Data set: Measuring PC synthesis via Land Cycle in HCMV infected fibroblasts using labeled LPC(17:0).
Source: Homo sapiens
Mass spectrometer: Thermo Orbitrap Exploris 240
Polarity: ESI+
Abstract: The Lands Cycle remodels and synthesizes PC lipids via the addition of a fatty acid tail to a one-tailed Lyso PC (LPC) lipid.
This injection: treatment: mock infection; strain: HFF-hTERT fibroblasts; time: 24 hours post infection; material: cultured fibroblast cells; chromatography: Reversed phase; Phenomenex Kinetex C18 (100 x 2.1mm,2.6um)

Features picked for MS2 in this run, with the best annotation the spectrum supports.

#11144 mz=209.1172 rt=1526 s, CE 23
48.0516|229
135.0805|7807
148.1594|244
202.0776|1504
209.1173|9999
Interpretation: Composition C12H17O3+; not identified further. Estimated probability 0.90.
Fragment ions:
135.0805 = C9H11O+ (loss of C3H6O2)
209.1173 = precursor

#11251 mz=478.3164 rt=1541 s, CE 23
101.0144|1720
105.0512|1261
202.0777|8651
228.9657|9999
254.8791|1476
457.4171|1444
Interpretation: No confident match or formula.

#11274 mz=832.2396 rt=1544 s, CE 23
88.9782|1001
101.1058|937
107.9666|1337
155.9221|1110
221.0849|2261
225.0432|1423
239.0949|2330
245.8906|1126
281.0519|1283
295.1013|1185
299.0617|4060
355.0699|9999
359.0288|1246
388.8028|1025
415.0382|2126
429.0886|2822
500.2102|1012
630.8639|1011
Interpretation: No confident match or formula.

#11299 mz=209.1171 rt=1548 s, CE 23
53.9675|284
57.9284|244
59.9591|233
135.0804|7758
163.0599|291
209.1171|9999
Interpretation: Composition C12H17O3+; not identified further. Estimated probability 0.98.
Fragment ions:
135.0804 = C9H11O+ (loss of C3H6O2)
209.1171 = precursor

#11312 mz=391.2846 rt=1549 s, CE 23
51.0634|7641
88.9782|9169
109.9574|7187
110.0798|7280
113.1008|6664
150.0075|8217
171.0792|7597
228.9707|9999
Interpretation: No confident match or formula.

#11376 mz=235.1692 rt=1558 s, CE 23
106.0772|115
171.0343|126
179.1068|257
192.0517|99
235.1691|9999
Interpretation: Composition C15H23O2+; not identified further. Estimated probability 0.97.
Fragment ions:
106.0772 = C8H10+•
179.1068 = C11H15O2+ (loss of C4H8)
235.1691 = precursor

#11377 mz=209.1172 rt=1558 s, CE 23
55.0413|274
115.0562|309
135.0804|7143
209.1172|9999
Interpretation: Composition C12H17O3+; not identified further. Estimated probability 0.92.
Fragment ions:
135.0804 = C9H11O+ (loss of C3H6O2)
209.1172 = precursor

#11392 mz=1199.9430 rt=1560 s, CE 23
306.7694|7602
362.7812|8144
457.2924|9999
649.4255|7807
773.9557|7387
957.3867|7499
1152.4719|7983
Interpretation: Unknown.

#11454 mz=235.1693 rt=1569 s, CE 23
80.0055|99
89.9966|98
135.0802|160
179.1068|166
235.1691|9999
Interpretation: Composition C15H23O2+; not identified further. Estimated probability 0.97.
Fragment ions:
135.0802 = C9H11O+
179.1068 = C11H15O2+ (loss of C4H8)
235.1691 = precursor

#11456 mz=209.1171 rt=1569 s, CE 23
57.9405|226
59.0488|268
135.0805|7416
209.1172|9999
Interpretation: Composition C12H17O3+; not identified further. Estimated probability 0.98.
Fragment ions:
135.0805 = C9H11O+ (loss of C3H6O2)
209.1172 = precursor

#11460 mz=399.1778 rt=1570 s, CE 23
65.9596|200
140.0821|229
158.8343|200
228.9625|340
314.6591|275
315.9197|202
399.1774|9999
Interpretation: Unknown.

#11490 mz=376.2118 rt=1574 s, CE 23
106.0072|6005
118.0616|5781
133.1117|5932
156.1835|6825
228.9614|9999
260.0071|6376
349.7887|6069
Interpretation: Not annotated.
